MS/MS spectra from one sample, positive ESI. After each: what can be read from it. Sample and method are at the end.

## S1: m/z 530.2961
  98.9953 4
  120.0844 6
  127.0904 54
  141.1033 3
  155.0853 69 (C12H11+)
  156.0869 9
  183.1513 15 (C10H19N2O+)
  186.1272 3
  217.1354 9 (C13H17N2O+)
  229.1554 100 (C11H21N2O3+)
  230.1602 14
  245.1290 3
  284.1032 4 (C15H14N3O3+)
  284.1407 9 (C16H18N3O2+)
  285.1391 4 (C20H17N2+)
  302.1522 4 (C16H20N3O3+)
  305.0233 3
  397.2062 4 (C25H25N4O+)
Interpretation: C27H40N5O6+; most likely C27H39N5O6 as [M+H]+. No structure assigned. Retention time: 3.5 min.
Candidates for C27H39N5O6 [M+H]+, with the chance of each: 0.49 CCC(C)C(NC(=O)C1CCCN1C(=O)C(Cc1ccccc1)NC(=O)C1CCCN1C(=O)CN)C(=O)O | 0.21 CC(C)CC(NC(=O)C1CCCN1C(=O)C(Cc1ccccc1)NC(=O)C1CCCN1C(=O)CN)C(=O)O | 0.30 other

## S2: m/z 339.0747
  120.0499 16
  125.0662 9
  126.0671 14 (C5H8N3O+)
  136.0456 15
  141.0537 12 (C5H7N3O2+•)
  148.0533 24 (C9H8O2+•)
  154.0643 71
  155.0713 88 (C8H11O3+)
  156.0792 100
  157.0471 10
  157.0826 9
  184.0052 38 (C5H4N4O2S+•)
  198.0267 9
  201.0539 21
  218.0245 13 (C6H8N3O4S+)
  273.1010 36 (C13H13N4O3+ loss of H2O2S)
  331.2184 12
  339.0752 76 (C13H15N4O5S+ (precursor))
Interpretation: C13H15N4O5S+; most likely C13H14N4O5S as [M+H]+. No structure assigned. Retention time: 3.6 min.
Candidates for C13H14N4O5S [M+H]+, with the chance of each: 0.49 COc1cc(NS(=O)(=O)c2ccc(NC=O)cc2)nc(OC)n1 | 0.06 COc1cc(OC)nc(NS(=O)(=O)c2ccc(NC=O)cc2)n1 (in silico) | 0.45 other

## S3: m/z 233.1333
  105.0742 23
  115.0581 10
  117.0747 21
  141.0724 10
  155.0887 17
  178.0797 31 (C14H10+•)
  179.0854 16 (C14H11+ loss of C4H6)
  190.0806 15
  191.0863 71 (C15H11+ loss of C3H6)
  192.0924 26
  202.0802 13
  203.0867 70 (C16H11+ loss of C2H6)
  204.0931 70 (C16H12+•)
  205.1015 63 (C16H13+ loss of C2H4)
  217.1007 30
  218.1095 100 (C17H14+•)
  219.1131 28
  233.1335 74 (C18H17+ (precursor))
Interpretation: Composition C18H17+; not identified further. Likely class: Dibenzocycloheptenes. Retention time: 4.3 min.

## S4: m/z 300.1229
  184.1137 5 (C13H14N+)
  212.1086 10 (C14H14NO+ loss of C3H4O3)
  268.0972 100 (C16H14NO3+ loss of CH4O)
  269.1009 18
  286.1078 31 (C16H16NO4+ loss of CH2)
  287.1109 6
Interpretation: C17H18NO4+; most likely C17H17NO4 as [M+H]+. No structure assigned. Retention time: 4.8 min.
Candidates for C17H17NO4 [M+H]+, with the chance of each: 0.20 COC(=O)c1cc2cc3c4c(c2oc1=O)CCCN4CCC3 (in silico) | 0.80 other

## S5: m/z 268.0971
  156.0851 2
  184.1142 63 (C13H14N+ loss of C3O3)
  185.1163 8
  196.1114 5
  212.1082 67 (C14H14NO+ loss of C2O2)
  213.1130 8
  240.1016 2
  268.0974 100 (C16H14NO3+ (precursor))
Interpretation: Composition C16H14NO3+; not identified further. Retention time: 4.8 min.
Candidates for C16H15NO4 [M+H-H2O]+, with the chance of each: 0.30 Coumarin 343, O=C(O)c1cc2cc3c4c(c2oc1=O)CCCN4CCC3 | 0.70 other

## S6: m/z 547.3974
  95.0929 9
  169.0656 6 (C12H9O+)
  193.0148 86 (C9H5O5+)
  194.0175 19
  211.0244 10 (C9H7O6+)
  221.0912 7
  298.3450 10
  305.1061 12
  305.1402 100 (C17H21O5+)
  306.1592 9
  359.1538 6
  411.1069 6
  478.3628 7
  494.0032 8
  494.9958 8
  506.9931 7
  545.3765 10
  545.4214 14
Interpretation: C33H55O6+; most likely C33H54O6 as [M+H]+. No structure assigned. Retention time: 9.8 min.
Candidates for C33H54O6 [M+H]+, with the chance of each: 0.36 trioctyl benzene-1,2,4-tricarboxylate, CCCCCCCCOC(=O)c1ccc(C(=O)OCCCCCCCC)c(C(=O)OCCCCCCCC)c1 | 0.29 Tris(2-ethylhexyl)trimellitate, CCCCC(CC)COC(=O)c1ccc(C(=O)OCC(CC)CCCC)c(C(=O)OCC(CC)CCCC)c1 | 0.35 other

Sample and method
Acquired on: maXis
Study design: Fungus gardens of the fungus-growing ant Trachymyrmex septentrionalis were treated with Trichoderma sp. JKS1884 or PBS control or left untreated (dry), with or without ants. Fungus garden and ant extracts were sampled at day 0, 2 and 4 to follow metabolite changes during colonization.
Sample: run type: pooled QC
Data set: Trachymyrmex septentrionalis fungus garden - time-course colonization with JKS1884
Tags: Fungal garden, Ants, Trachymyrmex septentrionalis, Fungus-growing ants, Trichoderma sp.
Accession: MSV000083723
